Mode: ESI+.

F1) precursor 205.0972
[84.0827, 61]
[90.0446, 60]
[91.0546, 125] = C7H7+
[92.0588, 73]
[98.0615, 54]
[103.0521, 70]
[105.0604, 63]
[115.0535, 239] = C9H7+ (C2H6N2O2 lost)
[117.0611, 174]
[117.1248, 50]
[118.0658, 1000] = C8H8N+ (C3H5NO2 lost)
[119.0684, 92]
[123.0293, 52]
[124.0519, 49]
[127.0554, 49] = C10H7+ (CH6N2O2 lost)
[129.0586, 109]
[130.0661, 157] = C9H8N+ (C2H5NO2 lost)
[131.0741, 121]
[132.0461, 60]
[132.0826, 266]
[140.0417, 44]
[142.0647, 242] = C10H8N+ (CH5NO2 lost)
[143.0726, 437] = C10H9N+•
[144.0445, 47]
[144.0822, 249] = C10H10N+ (CH3NO2 lost)
[146.0615, 554] = C9H8NO+ (C2H5NO lost)
[147.0639, 95]
[154.9152, 54]
[159.0954, 76]
[160.1034, 50]
[170.0577, 182]
[171.0635, 58]
[188.0702, 78] = C11H10NO2+ (NH3 lost)
[189.0774, 52]
ID: Tentative: Tryptophan (C11H12N2O2, [M+H]+), NC(Cc1c[nH]c2ccccc12)C(=O)O, or a close isomer. Belongs to Indoles and derivatives. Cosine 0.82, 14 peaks. Eluted at 74 s.

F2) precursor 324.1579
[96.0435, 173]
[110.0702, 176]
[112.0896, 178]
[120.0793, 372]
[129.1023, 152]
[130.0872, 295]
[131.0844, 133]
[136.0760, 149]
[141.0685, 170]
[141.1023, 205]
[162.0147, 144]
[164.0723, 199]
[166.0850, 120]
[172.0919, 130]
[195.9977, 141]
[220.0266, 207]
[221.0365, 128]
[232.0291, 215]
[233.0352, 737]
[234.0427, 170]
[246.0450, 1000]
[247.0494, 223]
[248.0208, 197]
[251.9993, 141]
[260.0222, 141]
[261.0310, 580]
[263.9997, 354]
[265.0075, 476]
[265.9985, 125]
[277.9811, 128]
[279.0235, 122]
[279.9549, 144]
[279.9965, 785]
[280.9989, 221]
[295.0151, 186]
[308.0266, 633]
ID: Unknown. Eluted at 98 s.

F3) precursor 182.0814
[77.0376, 42]
[84.9615, 49]
[91.0538, 1000] = C7H7+ (C2H5NO3 lost)
[92.0595, 208]
[93.0628, 49]
[95.0248, 52]
[95.0501, 256] = C6H7O+ (C3H5NO2 lost)
[103.0485, 53]
[106.0650, 45]
[107.0503, 383] = C7H7O+ (C2H5NO2 lost)
[109.0660, 66] = C7H9O+ (C2H3NO2 lost)
[110.0621, 44]
[111.0065, 50]
[116.0691, 45]
[117.0560, 79]
[118.0625, 152]
[119.0494, 352] = C8H7O+ (CH5NO2 lost)
[120.0539, 66]
[121.0648, 46] = C8H9O+ (CH3NO2 lost)
[122.9829, 48]
[123.0441, 412] = C7H7O2+ (C2H5NO lost)
[124.0474, 46]
[125.0714, 58]
[127.9927, 46]
[130.0877, 45]
[134.0329, 68]
[136.0760, 331] = C8H10NO+ (CH2O2 lost)
[136.9815, 52]
[137.0629, 46]
[137.0834, 44]
[137.1097, 45]
[138.0581, 87]
[147.0466, 81]
[151.0654, 49]
[167.1205, 49]
[174.9934, 77]
ID: Formula C9H11NO3, ion [M+H]+. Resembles Tyrosine (NC(Cc1ccc(O)cc1)C(=O)O) but not peak for peak; possibly an isomer. (Organic acids and derivatives > Carboxylic acids and derivatives). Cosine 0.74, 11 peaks. Eluted at 26 s.

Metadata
Species: Mus musculus
Acquired on: impact
Sample: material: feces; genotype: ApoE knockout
Project: ApoE-Knockout Mice Hypoxia Antibiotics
